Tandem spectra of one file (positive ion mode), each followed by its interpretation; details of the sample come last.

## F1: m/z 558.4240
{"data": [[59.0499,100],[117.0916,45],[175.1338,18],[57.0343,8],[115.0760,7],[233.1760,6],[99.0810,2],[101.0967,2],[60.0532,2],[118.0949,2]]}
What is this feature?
PPG (9), CC(O)COC(C)COC(C)COC(C)COC(C)COC(C)COC(C)COC(C)COC(C)CO or a close isomer (C27H56O10, [M+NH4]+). Class: Organooxygen compounds. Confidence 0.93. It comes off at 2.3 min.
Possible structures for C27H56O10 [M+NH4]+ (probability): PPG (9), CC(O)COC(C)COC(C)COC(C)COC(C)COC(C)COC(C)COC(C)COC(C)CO (49%); not listed (51%)
Peak assignments: 233.1760 C12H25O4+; 175.1338 C9H19O3+; 117.0916 C6H13O2+; 115.0760 C6H11O2+; 59.0499 C3H7O+; 57.0343 C3H5O+

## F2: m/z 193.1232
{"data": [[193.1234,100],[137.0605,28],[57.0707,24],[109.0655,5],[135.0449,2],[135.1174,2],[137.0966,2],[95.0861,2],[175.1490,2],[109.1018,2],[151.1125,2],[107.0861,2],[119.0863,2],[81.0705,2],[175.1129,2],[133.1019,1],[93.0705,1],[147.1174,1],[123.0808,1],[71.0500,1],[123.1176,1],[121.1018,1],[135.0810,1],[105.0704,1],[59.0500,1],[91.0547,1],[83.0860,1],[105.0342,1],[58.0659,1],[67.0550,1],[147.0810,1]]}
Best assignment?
Composition C12H17O2+; not identified further. Confidence 0.99. It comes off at 2.3 min.
Peak assignments: 193.1234 C12H17O2+ precursor; 175.1129 C12H15O+ (H2O lost); 151.1125 C10H15O+ (C2H2O lost); 147.1174 C11H15+ (CH2O2 lost); 137.0966 C9H13O+ (C3H4O lost); 137.0605 C8H9O2+ (C4H8 lost); 135.1174 C10H15+ (C2H2O2 lost); 135.0449 C8H7O2+ (C4H10 lost); 133.1019 C10H13+ (C2H4O2 lost); 123.1176 C9H15+ (C3H2O2 lost); 123.0808 C8H11O+ (C4H6O lost); 121.1018 C9H13+ (C3H4O2 lost); 119.0863 C9H11+ (C3H6O2 lost); 109.1018 C8H13+ (C4H4O2 lost); 109.0655 C7H9O+ (C5H8O lost); 107.0861 C8H11+ (C4H6O2 lost); 95.0861 C7H11+ (C5H6O2 lost); 93.0705 C7H9+ (C5H8O2 lost); 81.0705 C6H9+ (C6H8O2 lost); 71.0500 C4H7O+ (C8H10O lost); 57.0707 C4H9+ (C8H8O2 lost)

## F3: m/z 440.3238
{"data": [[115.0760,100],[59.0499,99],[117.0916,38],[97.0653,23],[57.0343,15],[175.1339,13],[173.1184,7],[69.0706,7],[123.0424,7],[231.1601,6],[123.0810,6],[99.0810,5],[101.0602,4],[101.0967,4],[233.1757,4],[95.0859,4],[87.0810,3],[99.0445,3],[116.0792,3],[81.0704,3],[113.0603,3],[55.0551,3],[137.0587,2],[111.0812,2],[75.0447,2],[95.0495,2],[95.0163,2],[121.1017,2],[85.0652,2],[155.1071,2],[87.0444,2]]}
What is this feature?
C21H46NO8+; most likely C21H42O8 as [M+NH4]+. No structure assigned. Class: Organooxygen compounds. Confidence 0.98. It comes off at 2.3 min.
Possible structures for C21H42O8 [M+NH4]+ (probability): CC(O)COC(C)COC(C)COC(C)COC(C)COC(C)COCC1CO1 (in silico) (10%); CC(=O)COC(C)COC(C)COC(C)COC(C)COC(C)COC(C)CO (in silico) (3%); not listed (87%)
Peak assignments: 231.1601 C12H23O4+; 175.1339 C9H19O3+; 173.1184 C9H17O3+; 123.0810 C8H11O+; 117.0916 C6H13O2+; 115.0760 C6H11O2+; 101.0602 C5H9O2+; 99.0810 C6H11O+; 97.0653 C6H9O+; 69.0706 C5H9+; 59.0499 C3H7O+; 57.0343 C3H5O+

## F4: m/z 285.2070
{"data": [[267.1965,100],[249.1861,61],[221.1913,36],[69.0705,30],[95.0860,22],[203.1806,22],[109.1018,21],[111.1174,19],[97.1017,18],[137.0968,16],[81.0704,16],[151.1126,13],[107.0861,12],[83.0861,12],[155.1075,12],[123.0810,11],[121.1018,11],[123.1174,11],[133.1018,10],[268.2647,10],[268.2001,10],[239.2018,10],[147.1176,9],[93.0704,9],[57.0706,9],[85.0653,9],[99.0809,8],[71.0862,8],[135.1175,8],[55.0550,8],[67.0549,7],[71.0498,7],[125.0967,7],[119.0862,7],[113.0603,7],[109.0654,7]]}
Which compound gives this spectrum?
C16H29O4+; most likely C16H28O4 as [M+H]+. No structure assigned. Confidence 0.79. It comes off at 2.4 min.
Peak assignments: 267.1965 C16H27O3+ (H2O lost); 249.1861 C16H25O2+ (2 H2O lost); 239.2018 C15H27O2+ (CH2O2 lost); 221.1913 C15H25O+ (CH2O2 + H2O lost); 203.1806 C15H23+ (CH6O4 lost); 155.1075 C9H15O2+ (C7H14O2 lost); 151.1126 C10H15O+ (C6H14O3 lost); 147.1176 C11H15+ (C5H14O4 lost); 137.0968 C9H13O+ (C7H16O3 lost); 135.1175 C10H15+ (C6H14O4 lost); 133.1018 C10H13+ (C6H16O4 lost); 125.0967 C8H13O+ (C8H16O3 lost); 123.1174 C9H15+ (C7H14O4 lost); 123.0810 C8H11O+ (C8H18O3 lost); 121.1018 C9H13+ (C7H16O4 lost); 119.0862 C9H11+ (C7H18O4 lost); 113.0603 C6H9O2+ (C10H20O2 lost); 111.1174 C8H15+ (C8H14O4 lost); 109.1018 C8H13+ (C8H16O4 lost); 109.0654 C7H9O+ (C9H20O3 lost); 107.0861 C8H11+ (C8H18O4 lost); 99.0809 C6H11O+ (C10H18O3 lost); 97.1017 C7H13+ (C9H16O4 lost); 95.0860 C7H11+ (C9H18O4 lost); 93.0704 C7H9+ (C9H20O4 lost); 85.0653 C5H9O+; 83.0861 C6H11+; 81.0704 C6H9+; 71.0862 C5H11+; 71.0498 C4H7O+; 69.0705 C5H9+; 67.0549 C5H7+; 57.0706 C4H9+; 55.0550 C4H7+

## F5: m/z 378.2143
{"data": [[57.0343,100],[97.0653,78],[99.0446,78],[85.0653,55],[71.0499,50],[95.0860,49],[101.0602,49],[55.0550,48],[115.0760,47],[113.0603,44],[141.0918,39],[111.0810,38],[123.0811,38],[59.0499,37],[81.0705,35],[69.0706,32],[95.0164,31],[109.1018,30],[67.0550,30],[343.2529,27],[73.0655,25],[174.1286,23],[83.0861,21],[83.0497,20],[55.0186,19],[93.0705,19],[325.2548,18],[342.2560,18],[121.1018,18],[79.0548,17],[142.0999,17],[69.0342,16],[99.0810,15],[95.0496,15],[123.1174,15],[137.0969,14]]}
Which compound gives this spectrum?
Composition C17H32NO8+; not identified further. Confidence 0.91. It comes off at 2.4 min.
Peak assignments: 174.1286 C12H16N+; 141.0918 C8H13O2+; 137.0969 C9H13O+; 123.1174 C9H15+; 123.0811 C8H11O+; 121.1018 C9H13+; 115.0760 C6H11O2+; 113.0603 C6H9O2+; 111.0810 C7H11O+; 109.1018 C8H13+; 101.0602 C5H9O2+; 99.0810 C6H11O+; 99.0446 C5H7O2+; 97.0653 C6H9O+; 95.0860 C7H11+; 95.0496 C6H7O+; 93.0705 C7H9+; 85.0653 C5H9O+; 83.0861 C6H11+; 83.0497 C5H7O+; 81.0705 C6H9+; 79.0548 C6H7+; 73.0655 C4H9O+; 71.0499 C4H7O+; 69.0706 C5H9+; 69.0342 C4H5O+; 67.0550 C5H7+; 59.0499 C3H7O+; 57.0343 C3H5O+; 55.0550 C4H7+; 55.0186 C3H3O+

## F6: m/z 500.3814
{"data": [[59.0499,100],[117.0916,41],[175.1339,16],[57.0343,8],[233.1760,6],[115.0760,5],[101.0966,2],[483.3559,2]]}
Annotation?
PPG (8), CC(O)COC(C)COC(C)COC(C)COC(C)COC(C)COC(C)COC(C)CO or a close isomer (C24H50O9, [M+NH4]+). Class: Organooxygen compounds. Confidence 0.98. It comes off at 2.3 min.
Possible structures for C24H50O9 [M+NH4]+ (probability): PPG (8), CC(O)COC(C)COC(C)COC(C)COC(C)COC(C)COC(C)COC(C)CO (36%); CC(O)COC(C)COC(C)COC(C)COCC(C)OCC(C)OCC(C)OCC(C)O (6%); not listed (58%)
Peak assignments: 233.1760 C12H25O4+; 175.1339 C9H19O3+; 117.0916 C6H13O2+; 115.0760 C6H11O2+; 59.0499 C3H7O+; 57.0343 C3H5O+

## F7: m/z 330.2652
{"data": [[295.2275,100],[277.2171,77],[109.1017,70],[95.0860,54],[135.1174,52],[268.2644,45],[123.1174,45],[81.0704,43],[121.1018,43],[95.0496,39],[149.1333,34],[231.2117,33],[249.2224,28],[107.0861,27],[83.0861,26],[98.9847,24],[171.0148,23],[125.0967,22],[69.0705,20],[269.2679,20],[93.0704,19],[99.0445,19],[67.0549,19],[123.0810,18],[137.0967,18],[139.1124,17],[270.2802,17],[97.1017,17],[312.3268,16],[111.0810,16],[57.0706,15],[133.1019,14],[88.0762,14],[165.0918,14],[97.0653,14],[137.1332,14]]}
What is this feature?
Composition C18H36NO4+; not identified further. Confidence 1.00. It comes off at 2.4 min.
Peak assignments: 295.2275 C18H31O3+ (H2O + NH3 lost); 277.2171 C18H29O2+ (2 H2O + NH3 lost); 268.2644 C17H34NO+ (CH2O3 lost); 249.2224 C17H29O+ (CH7NO3 lost); 231.2117 C17H27+ (CH9NO4 lost); 165.0918 C10H13O2+ (C8H23NO2 lost); 149.1333 C11H17+ (C7H19NO4 lost); 139.1124 C9H15O+ (C9H21NO3 lost); 137.1332 C10H17+ (C8H19NO4 lost); 137.0967 C9H13O+ (C9H23NO3 lost); 135.1174 C10H15+ (C8H21NO4 lost); 133.1019 C10H13+ (C8H23NO4 lost); 125.0967 C8H13O+; 123.1174 C9H15+; 123.0810 C8H11O+; 121.1018 C9H13+; 111.0810 C7H11O+; 109.1017 C8H13+; 107.0861 C8H11+; 99.0445 C5H7O2+; 97.1017 C7H13+; 97.0653 C6H9O+; 95.0860 C7H11+; 95.0496 C6H7O+; 93.0704 C7H9+; 83.0861 C6H11+; 81.0704 C6H9+; 69.0705 C5H9+; 67.0549 C5H7+; 57.0706 C4H9+

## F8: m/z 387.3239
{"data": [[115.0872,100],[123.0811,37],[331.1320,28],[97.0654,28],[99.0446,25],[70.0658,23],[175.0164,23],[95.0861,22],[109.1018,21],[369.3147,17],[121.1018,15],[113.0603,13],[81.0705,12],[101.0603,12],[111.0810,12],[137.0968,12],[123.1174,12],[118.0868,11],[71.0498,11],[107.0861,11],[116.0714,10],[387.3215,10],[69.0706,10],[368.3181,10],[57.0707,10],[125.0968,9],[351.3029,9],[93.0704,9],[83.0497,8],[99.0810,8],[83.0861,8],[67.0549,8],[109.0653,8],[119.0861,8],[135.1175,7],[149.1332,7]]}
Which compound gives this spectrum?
Tentative composition C21H43N2O4+. Confidence 0.74. It comes off at 2.4 min.
Peak assignments: 387.3215 C21H43N2O4+ precursor; 369.3147 C21H41N2O3+ (H2O lost); 351.3029 C21H39N2O2+ (2 H2O lost); 149.1332 C11H17+; 137.0968 C9H13O+; 135.1175 C10H15+; 125.0968 C8H13O+; 123.1174 C9H15+; 123.0811 C8H11O+; 121.1018 C9H13+; 119.0861 C9H11+; 118.0868 C5H12NO2+; 116.0714 C5H10NO2+; 115.0872 C5H11N2O+; 113.0603 C6H9O2+; 111.0810 C7H11O+; 109.1018 C8H13+; 109.0653 C7H9O+; 107.0861 C8H11+; 101.0603 C5H9O2+; 99.0810 C6H11O+; 99.0446 C5H7O2+; 97.0654 C6H9O+; 95.0861 C7H11+; 93.0704 C7H9+; 83.0861 C6H11+; 83.0497 C5H7O+; 81.0705 C6H9+; 71.0498 C4H7O+; 70.0658 C4H8N+; 69.0706 C5H9+; 67.0549 C5H7+; 57.0707 C4H9+

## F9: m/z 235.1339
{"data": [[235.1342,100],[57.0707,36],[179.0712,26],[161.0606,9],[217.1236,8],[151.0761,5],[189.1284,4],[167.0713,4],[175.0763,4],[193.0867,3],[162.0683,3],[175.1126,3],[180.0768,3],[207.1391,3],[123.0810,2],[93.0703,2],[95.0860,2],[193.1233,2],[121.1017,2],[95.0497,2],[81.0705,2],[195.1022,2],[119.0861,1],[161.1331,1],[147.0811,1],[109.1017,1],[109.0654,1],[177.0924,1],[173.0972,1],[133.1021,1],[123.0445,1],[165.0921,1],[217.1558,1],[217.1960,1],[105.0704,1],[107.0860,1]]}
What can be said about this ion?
Composition C14H19O3+; not identified further. Confidence 1.00. It comes off at 2.4 min.
Peak assignments: 235.1342 C14H19O3+ precursor; 217.1236 C14H17O2+ (H2O lost); 207.1391 C13H19O2+ (CO lost); 195.1022 C11H15O3+ (C3H4 lost); 193.1233 C12H17O2+ (C2H2O lost); 193.0867 C11H13O3+ (C3H6 lost); 189.1284 C13H17O+ (CH2O2 lost); 179.0712 C10H11O3+ (C4H8 lost); 175.1126 C12H15O+ (C2H4O2 lost); 175.0763 C11H11O2+ (C3H8O lost); 167.0713 C9H11O3+ (C5H8 lost); 161.0606 C10H9O2+ (C4H10O lost); 151.0761 C9H11O2+ (C5H8O lost); 123.0810 C8H11O+ (C6H8O2 lost); 121.1017 C9H13+ (C5H6O3 lost); 95.0860 C7H11+ (C7H8O3 lost); 95.0497 C6H7O+ (C8H12O2 lost); 93.0703 C7H9+ (C7H10O3 lost); 81.0705 C6H9+ (C8H10O3 lost); 57.0707 C4H9+ (C10H10O3 lost)

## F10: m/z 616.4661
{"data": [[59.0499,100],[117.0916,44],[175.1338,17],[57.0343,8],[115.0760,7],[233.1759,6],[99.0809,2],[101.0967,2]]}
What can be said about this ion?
PPG (10), CC(O)COC(C)COC(C)COC(C)COC(C)COC(C)COC(C)COC(C)COC(C)COC(C)CO or a close isomer (C30H62O11, [M+NH4]+). Class: Organooxygen compounds. Confidence 0.99. It comes off at 2.4 min.
Possible structures for C30H62O11 [M+NH4]+ (probability): PPG (10), CC(O)COC(C)COC(C)COC(C)COC(C)COC(C)COC(C)COC(C)COC(C)COC(C)CO (41%); CC(O)COC(C)COC(C)COC(C)COC(C)COCC(C)OCC(C)OCC(C)OCC(C)OCC(C)O (6%); not listed (53%)
Peak assignments: 233.1759 C12H25O4+; 175.1338 C9H19O3+; 117.0916 C6H13O2+; 115.0760 C6H11O2+; 59.0499 C3H7O+; 57.0343 C3H5O+

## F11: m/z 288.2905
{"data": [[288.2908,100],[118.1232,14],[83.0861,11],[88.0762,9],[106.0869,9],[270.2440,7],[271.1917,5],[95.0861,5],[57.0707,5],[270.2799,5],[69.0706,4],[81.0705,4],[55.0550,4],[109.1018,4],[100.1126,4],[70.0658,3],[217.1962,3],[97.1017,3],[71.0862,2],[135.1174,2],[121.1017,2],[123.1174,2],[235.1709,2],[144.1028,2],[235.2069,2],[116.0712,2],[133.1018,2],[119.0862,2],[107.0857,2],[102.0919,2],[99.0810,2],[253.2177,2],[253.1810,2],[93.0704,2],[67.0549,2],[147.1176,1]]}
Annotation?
Composition C17H38NO2+; not identified further. Confidence 1.00. It comes off at 2.4 min.
Peak assignments: 288.2908 C17H38NO2+ precursor; 270.2799 C17H36NO+ (H2O lost); 135.1174 C10H15+ (C7H23NO2 lost); 123.1174 C9H15+ (C8H23NO2 lost); 121.1017 C9H13+ (C8H25NO2 lost); 109.1018 C8H13+ (C9H25NO2 lost); 107.0857 C8H11+ (C9H27NO2 lost); 99.0810 C6H11O+ (C11H27NO lost); 97.1017 C7H13+ (C10H25NO2 lost); 95.0861 C7H11+ (C10H27NO2 lost); 93.0704 C7H9+ (C10H29NO2 lost); 83.0861 C6H11+; 81.0705 C6H9+; 71.0862 C5H11+; 69.0706 C5H9+; 67.0549 C5H7+; 57.0707 C4H9+; 55.0550 C4H7+

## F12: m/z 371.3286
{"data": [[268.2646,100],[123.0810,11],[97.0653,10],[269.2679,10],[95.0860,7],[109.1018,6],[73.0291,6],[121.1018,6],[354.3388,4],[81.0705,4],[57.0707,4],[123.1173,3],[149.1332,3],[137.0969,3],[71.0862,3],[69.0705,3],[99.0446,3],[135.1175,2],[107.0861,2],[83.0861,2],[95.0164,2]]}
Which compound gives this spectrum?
Tentative: Myristamidopropyl betaine (C21H43N2O3, [M]+), CCCCCCCCCCCCCC(=O)NCCC[N+](C)(C)CC(=O)O, or a close isomer. Chain, branch and double-bond positions are not determined. It comes off at 2.4 min.
Peak assignments: 268.2646 C17H34NO+ (C4H9NO2 lost); 123.1173 C9H15+; 109.1018 C8H13+; 95.0860 C7H11+; 83.0861 C6H11+; 81.0705 C6H9+; 71.0862 C5H11+; 69.0705 C5H9+; 57.0707 C4H9+

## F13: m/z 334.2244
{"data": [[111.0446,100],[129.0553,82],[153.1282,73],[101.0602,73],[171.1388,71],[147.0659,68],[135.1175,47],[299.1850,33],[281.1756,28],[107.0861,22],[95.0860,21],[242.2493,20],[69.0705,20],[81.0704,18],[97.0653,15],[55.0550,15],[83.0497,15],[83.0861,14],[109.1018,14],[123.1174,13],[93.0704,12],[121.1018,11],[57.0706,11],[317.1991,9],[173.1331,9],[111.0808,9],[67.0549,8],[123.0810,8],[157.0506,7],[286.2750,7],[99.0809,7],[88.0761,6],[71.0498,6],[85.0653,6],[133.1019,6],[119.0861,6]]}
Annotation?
Composition C16H32NO6+; not identified further. Confidence 1.00. It comes off at 2.3 min.
Peak assignments: 317.1991 C16H29O6+ (NH3 lost); 281.1756 C16H25O4+ (2 H2O + NH3 lost); 173.1331 C13H17+ (C3H15NO6 lost); 171.1388 C10H19O2+ (C6H13NO4 lost); 157.0506 C7H9O4+ (C9H23NO2 lost); 153.1282 C10H17O+ (C6H15NO5 lost); 147.0659 C6H11O4+ (C10H21NO2 lost); 135.1175 C10H15+ (C6H17NO6 lost); 133.1019 C10H13+; 129.0553 C6H9O3+; 123.1174 C9H15+; 123.0810 C8H11O+; 121.1018 C9H13+; 119.0861 C9H11+; 111.0808 C7H11O+; 111.0446 C6H7O2+; 109.1018 C8H13+; 107.0861 C8H11+; 101.0602 C5H9O2+; 99.0809 C6H11O+; 97.0653 C6H9O+; 95.0860 C7H11+; 93.0704 C7H9+; 85.0653 C5H9O+; 83.0861 C6H11+; 83.0497 C5H7O+; 81.0704 C6H9+; 71.0498 C4H7O+; 69.0705 C5H9+; 67.0549 C5H7+; 57.0706 C4H9+; 55.0550 C4H7+

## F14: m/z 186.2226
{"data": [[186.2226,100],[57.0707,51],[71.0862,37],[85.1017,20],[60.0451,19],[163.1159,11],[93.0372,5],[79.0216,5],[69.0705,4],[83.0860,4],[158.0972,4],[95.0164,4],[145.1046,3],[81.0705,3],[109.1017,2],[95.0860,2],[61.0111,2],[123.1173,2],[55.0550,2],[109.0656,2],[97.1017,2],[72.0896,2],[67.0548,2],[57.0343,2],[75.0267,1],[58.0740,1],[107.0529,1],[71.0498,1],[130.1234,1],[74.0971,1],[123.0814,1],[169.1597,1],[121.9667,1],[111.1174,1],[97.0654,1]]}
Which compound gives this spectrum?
Composition C12H28N+; not identified further. Class: Organonitrogen compounds. Confidence 1.00. It comes off at 2.3 min.
Peak assignments: 186.2226 C12H28N+ precursor; 85.1017 C6H13+ (C6H15N lost); 83.0860 C6H11+ (C6H17N lost); 71.0862 C5H11+ (C7H17N lost); 69.0705 C5H9+ (C7H19N lost); 57.0707 C4H9+ (C8H19N lost)

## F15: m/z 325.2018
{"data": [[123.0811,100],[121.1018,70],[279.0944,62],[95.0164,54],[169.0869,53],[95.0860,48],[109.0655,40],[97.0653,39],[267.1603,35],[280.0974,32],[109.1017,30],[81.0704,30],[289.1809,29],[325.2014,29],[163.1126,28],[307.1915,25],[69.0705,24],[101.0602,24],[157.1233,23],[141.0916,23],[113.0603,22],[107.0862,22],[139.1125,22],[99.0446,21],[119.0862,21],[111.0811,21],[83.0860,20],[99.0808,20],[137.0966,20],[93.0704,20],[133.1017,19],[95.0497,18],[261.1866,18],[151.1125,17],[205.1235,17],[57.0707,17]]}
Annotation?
Composition C18H29O5+; not identified further. Confidence 0.99. It comes off at 2.3 min.
Peak assignments: 325.2014 C18H29O5+ precursor; 307.1915 C18H27O4+ (H2O lost); 289.1809 C18H25O3+ (2 H2O lost); 267.1603 C15H23O4+ (C3H6O lost); 261.1866 C17H25O2+ (CH2O2 + H2O lost); 205.1235 C13H17O2+ (C5H12O3 lost); 169.0869 C9H13O3+ (C9H16O2 lost); 163.1126 C11H15O+ (C7H14O4 lost); 157.1233 C9H17O2+ (C9H12O3 lost); 151.1125 C10H15O+ (C8H14O4 lost); 141.0916 C8H13O2+ (C10H16O3 lost); 139.1125 C9H15O+ (C9H14O4 lost); 137.0966 C9H13O+ (C9H16O4 lost); 133.1017 C10H13+ (C8H16O5 lost); 123.0811 C8H11O+; 121.1018 C9H13+; 119.0862 C9H11+; 113.0603 C6H9O2+; 111.0811 C7H11O+; 109.1017 C8H13+; 109.0655 C7H9O+; 107.0862 C8H11+; 101.0602 C5H9O2+; 99.0808 C6H11O+; 99.0446 C5H7O2+; 97.0653 C6H9O+; 95.0860 C7H11+; 95.0497 C6H7O+; 93.0704 C7H9+; 83.0860 C6H11+; 81.0704 C6H9+; 69.0705 C5H9+; 57.0707 C4H9+

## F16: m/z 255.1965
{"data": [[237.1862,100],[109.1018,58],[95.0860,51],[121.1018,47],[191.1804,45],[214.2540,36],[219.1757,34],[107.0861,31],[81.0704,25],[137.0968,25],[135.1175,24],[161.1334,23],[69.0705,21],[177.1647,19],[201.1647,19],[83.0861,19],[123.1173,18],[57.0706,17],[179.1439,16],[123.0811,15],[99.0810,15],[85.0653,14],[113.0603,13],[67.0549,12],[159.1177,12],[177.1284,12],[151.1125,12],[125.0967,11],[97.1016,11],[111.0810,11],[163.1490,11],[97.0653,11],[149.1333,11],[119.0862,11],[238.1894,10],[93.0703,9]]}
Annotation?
Composition C15H27O3+; not identified further. Confidence 1.00. It comes off at 2.4 min.
Peak assignments: 237.1862 C15H25O2+ (H2O lost); 219.1757 C15H23O+ (2 H2O lost); 201.1647 C15H21+ (3 H2O lost); 191.1804 C14H23+ (CH2O2 + H2O lost); 179.1439 C12H19O+ (C3H8O2 lost); 177.1647 C13H21+ (C2H6O3 lost); 177.1284 C12H17O+ (C3H10O2 lost); 163.1490 C12H19+ (C3H8O3 lost); 161.1334 C12H17+ (C3H10O3 lost); 159.1177 C12H15+ (C3H12O3 lost); 151.1125 C10H15O+ (C5H12O2 lost); 149.1333 C11H17+ (C4H10O3 lost); 137.0968 C9H13O+ (C6H14O2 lost); 135.1175 C10H15+ (C5H12O3 lost); 125.0967 C8H13O+ (C7H14O2 lost); 123.1173 C9H15+ (C6H12O3 lost); 123.0811 C8H11O+ (C7H16O2 lost); 121.1018 C9H13+ (C6H14O3 lost); 119.0862 C9H11+ (C6H16O3 lost); 113.0603 C6H9O2+ (C9H18O lost); 111.0810 C7H11O+ (C8H16O2 lost); 109.1018 C8H13+ (C7H14O3 lost); 107.0861 C8H11+ (C7H16O3 lost); 99.0810 C6H11O+ (C9H16O2 lost); 97.1016 C7H13+ (C8H14O3 lost); 97.0653 C6H9O+ (C9H18O2 lost); 95.0860 C7H11+ (C8H16O3 lost); 93.0703 C7H9+ (C8H18O3 lost); 85.0653 C5H9O+ (C10H18O2 lost); 83.0861 C6H11+ (C9H16O3 lost); 81.0704 C6H9+ (C9H18O3 lost); 69.0705 C5H9+ (C10H18O3 lost); 67.0549 C5H7+ (C10H20O3 lost); 57.0706 C4H9+ (C11H18O3 lost)

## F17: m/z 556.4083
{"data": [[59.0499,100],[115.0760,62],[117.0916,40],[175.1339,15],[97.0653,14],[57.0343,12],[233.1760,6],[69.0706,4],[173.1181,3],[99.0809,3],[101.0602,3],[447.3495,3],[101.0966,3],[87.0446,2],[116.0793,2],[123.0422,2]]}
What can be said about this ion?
C27H58NO10+; most likely C27H54O10 as [M+NH4]+. No structure assigned. Class: Organooxygen compounds. Confidence 0.95. It comes off at 2.4 min.
Possible structures for C27H54O10 [M+NH4]+ (probability): CC(O)COC(C)COC(C)COC(C)COC(C)COC(C)COC(C)COC(C)COCC1CO1 (in silico) (11%); CC(CO)OCC(C)OCC(C)OCC(C)OCC(C)OCC(C)OCC(C)OCC(C)OCC1CO1 (in silico) (3%); not listed (86%)
Peak assignments: 233.1760 C12H25O4+; 175.1339 C9H19O3+; 117.0916 C6H13O2+; 115.0760 C6H11O2+; 97.0653 C6H9O+; 59.0499 C3H7O+; 57.0343 C3H5O+

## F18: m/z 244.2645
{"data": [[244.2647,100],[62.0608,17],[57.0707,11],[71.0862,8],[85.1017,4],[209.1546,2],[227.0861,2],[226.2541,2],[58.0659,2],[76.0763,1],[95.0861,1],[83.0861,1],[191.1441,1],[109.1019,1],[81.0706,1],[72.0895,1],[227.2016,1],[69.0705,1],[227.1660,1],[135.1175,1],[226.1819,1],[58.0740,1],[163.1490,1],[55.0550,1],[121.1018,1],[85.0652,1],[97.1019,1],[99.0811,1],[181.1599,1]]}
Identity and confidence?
C15H34NO+; most likely C15H33NO as [M+H]+. No structure assigned. Confidence 0.94. It comes off at 2.3 min.
Peak assignments: 244.2647 C15H34NO+ precursor; 226.2541 C15H32N+ (H2O lost); 109.1019 C8H13+ (C7H21NO lost); 95.0861 C7H11+ (C8H23NO lost); 85.1017 C6H13+ (C9H21NO lost); 83.0861 C6H11+ (C9H23NO lost); 81.0706 C6H9+ (C9H25NO lost); 76.0763 C3H10NO+ (C12H24 lost); 71.0862 C5H11+ (C10H23NO lost); 69.0705 C5H9+ (C10H25NO lost); 62.0608 C2H8NO+ (C13H26 lost); 58.0659 C3H8N+ (C12H26O lost); 57.0707 C4H9+ (C11H25NO lost)
